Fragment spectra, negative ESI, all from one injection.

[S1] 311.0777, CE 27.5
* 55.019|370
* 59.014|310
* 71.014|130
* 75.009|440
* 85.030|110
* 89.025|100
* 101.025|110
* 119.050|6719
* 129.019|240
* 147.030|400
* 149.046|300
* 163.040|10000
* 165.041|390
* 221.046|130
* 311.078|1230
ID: Level 3: related to the [M-H]- ion of Regaloside A, O=C(C=Cc1ccc(O)cc1)OCC(O)COC1OC(CO)C(O)C(O)C1O, with -C4H8O2 (-88.0524 Da). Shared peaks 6, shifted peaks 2. Ion C14H15O8-, neutral C14H16O8. The formula is firmer than the structure. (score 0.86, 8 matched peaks).
Peak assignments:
311.078 = C14H15O8- (precursor)
165.041 = C5H9O6-
163.040 = C9H7O3-
147.030 = C5H7O5-
119.050 = C8H7O-
101.025 = C4H5O3-
89.025 = C3H5O3-
85.030 = C4H5O2-
75.009 = C2H3O3-
71.014 = C3H3O2-
59.014 = C2H3O2-
55.019 = C3H3O-

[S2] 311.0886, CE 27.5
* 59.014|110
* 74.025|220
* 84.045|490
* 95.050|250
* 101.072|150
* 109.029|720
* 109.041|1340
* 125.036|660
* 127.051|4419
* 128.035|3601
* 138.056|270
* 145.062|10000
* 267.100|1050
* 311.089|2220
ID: Ion C13H15N2O7-, likely [M-H]- of C13H16N2O7; structure open.
Peak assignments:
311.089 = C13H15N2O7- (precursor)
267.100 = C12H15N2O5-
145.062 = C5H9N2O3-
128.035 = C5H6NO3-
127.051 = C5H7N2O2-
125.036 = C5H5N2O2-
109.041 = C5H5N2O-
109.029 = C6H5O2-
84.045 = C4H6NO-

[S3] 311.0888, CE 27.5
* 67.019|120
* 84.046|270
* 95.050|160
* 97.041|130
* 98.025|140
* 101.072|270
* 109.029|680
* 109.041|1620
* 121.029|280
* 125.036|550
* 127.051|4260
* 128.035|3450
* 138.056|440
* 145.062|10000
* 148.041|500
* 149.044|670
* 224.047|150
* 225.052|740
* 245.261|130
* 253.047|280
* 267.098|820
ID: Ion C13H15N2O7-, likely [M-H]- of C13H16N2O7; structure open.
Peak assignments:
267.098 = C12H15N2O5-
225.052 = C9H9N2O5-
148.041 = C8H6NO2-
145.062 = C5H9N2O3-
138.056 = C7H8NO2-
128.035 = C5H6NO3-
127.051 = C5H7N2O2-
125.036 = C5H5N2O2-
109.041 = C5H5N2O-
109.029 = C6H5O2-

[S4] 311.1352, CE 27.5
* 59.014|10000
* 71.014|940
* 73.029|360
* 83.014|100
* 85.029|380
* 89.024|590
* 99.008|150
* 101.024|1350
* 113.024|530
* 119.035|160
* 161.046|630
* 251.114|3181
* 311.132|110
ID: Ion formula C12H23O9-; adduct and structure open.
Peak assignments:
311.132 = C12H23O9- (precursor)
251.114 = C10H19O7-
161.046 = C6H9O5-
113.024 = C5H5O3-
101.024 = C4H5O3-
89.024 = C3H5O3-
71.014 = C3H3O2-
59.014 = C2H3O2-

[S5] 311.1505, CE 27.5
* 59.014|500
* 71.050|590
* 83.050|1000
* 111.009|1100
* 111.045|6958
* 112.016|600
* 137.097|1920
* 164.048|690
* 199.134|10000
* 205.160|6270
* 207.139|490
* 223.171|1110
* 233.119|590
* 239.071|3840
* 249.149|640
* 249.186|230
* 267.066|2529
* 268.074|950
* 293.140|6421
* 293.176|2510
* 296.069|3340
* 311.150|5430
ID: Ion C16H23O6-, likely [M-H]- of C16H24O6; structure open.
Peak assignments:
311.150 = C16H23O6- (precursor)
293.140 = C16H21O5-
249.149 = C15H21O3-
233.119 = C14H17O3-
223.171 = C14H23O2-
207.139 = C13H19O2-
205.160 = C14H21O-
199.134 = C11H19O3-
137.097 = C9H13O-
111.045 = C6H7O2-
111.009 = C5H3O3-
83.050 = C5H7O-
71.050 = C4H7O-
59.014 = C2H3O2-

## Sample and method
Study organism: Coptis chinensis
MS platform: Q Exactive
Project: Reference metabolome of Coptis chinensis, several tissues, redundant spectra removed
